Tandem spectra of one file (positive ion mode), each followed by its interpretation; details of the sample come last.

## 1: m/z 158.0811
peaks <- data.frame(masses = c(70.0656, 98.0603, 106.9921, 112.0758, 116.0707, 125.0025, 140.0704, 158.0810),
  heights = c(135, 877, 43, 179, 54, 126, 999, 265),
  annotation = c("C4H8N+ (loss of C3H4O3)", "C5H8NO+ (loss of C2H4O2)", NA, "C6H10NO+ (loss of CH2O2)", "C5H10NO2+ (loss of C2H2O)", NA, "C7H10NO2+ (loss of H2O)", "C7H12NO3+ precursor"))
-> Likely formula C7H11NO3 ([M+H]+, ion C7H12NO3+). RT 1.6 min.

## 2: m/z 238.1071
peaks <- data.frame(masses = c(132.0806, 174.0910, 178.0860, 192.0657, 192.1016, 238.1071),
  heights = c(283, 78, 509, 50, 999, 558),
  annotation = c("C9H10N+ (loss of C3H6O4)", "C11H12NO+ (loss of CH2O2 + H2O)", "C10H12NO2+ (loss of C2H4O2)", "C10H10NO3+ (loss of C2H6O)", "C11H14NO2+ (loss of CH2O2)", "C12H16NO4+ precursor"))
-> Likely formula C12H15NO4 ([M+H]+, ion C12H16NO4+). Class: Carboxylic acids and derivatives. RT 1.8 min.
Structure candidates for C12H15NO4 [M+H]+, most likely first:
2-(2-carboxyethylamino)-3-phenylpropanoic acid, O=C(O)CCNC(Cc1ccccc1)C(=O)O (in silico): 0.22
none of these: 0.78

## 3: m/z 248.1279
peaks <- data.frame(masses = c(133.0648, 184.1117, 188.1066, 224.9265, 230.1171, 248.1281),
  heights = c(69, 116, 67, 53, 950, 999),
  annotation = c("C9H9O+ (loss of C5H9NO2)", "C13H14N+ (loss of CH2O2 + H2O)", "C12H14NO+ (loss of C2H4O2)", NA, "C14H16NO2+ (loss of H2O)", "C14H18NO3+ precursor"))
-> Likely formula C14H17NO3 ([M+H]+, ion C14H18NO3+). RT 1.9 min.

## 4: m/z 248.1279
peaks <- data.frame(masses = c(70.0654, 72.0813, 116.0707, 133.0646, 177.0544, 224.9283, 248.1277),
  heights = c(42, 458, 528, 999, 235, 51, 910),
  annotation = c("C4H8N+ (loss of C10H10O3)", "C4H10N+ (loss of C10H8O3)", "C5H10NO2+ (loss of C9H8O)", "C9H9O+ (loss of C5H9NO2)", "C10H9O3+ (loss of C4H9N)", NA, "C14H18NO3+ precursor"))
-> Likely formula C14H17NO3 ([M+H]+, ion C14H18NO3+). RT 2.2 min.

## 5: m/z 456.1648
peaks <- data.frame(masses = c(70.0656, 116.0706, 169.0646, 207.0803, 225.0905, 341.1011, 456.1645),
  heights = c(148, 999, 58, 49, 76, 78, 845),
  annotation = c("C4H8N+", "C5H10NO2+", "C12H9O+", "C15H11O+", "C15H13O2+", "C19H17O6+ (loss of C5H9NO2)", "C24H26NO8+ precursor"))
-> Best ion formula, uncertain: C24H26NO8+. RT 2.7 min.

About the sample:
Source: Solanum
Mass spectrometer: Q Exactive Plus
Preparation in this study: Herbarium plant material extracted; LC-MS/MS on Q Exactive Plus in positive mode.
Study design: Herbarium leaf specimens from 15 Solanum species were profiled by untargeted LC-MS/MS. The design is a survey of species chemistry, with no treatment groups.
Method: positive mode, Q Exactive Plus
Material: herbarium plant specimen
Study: RFA Herbarium Solanum samples 2018
Tags: Solanum, Herbarium
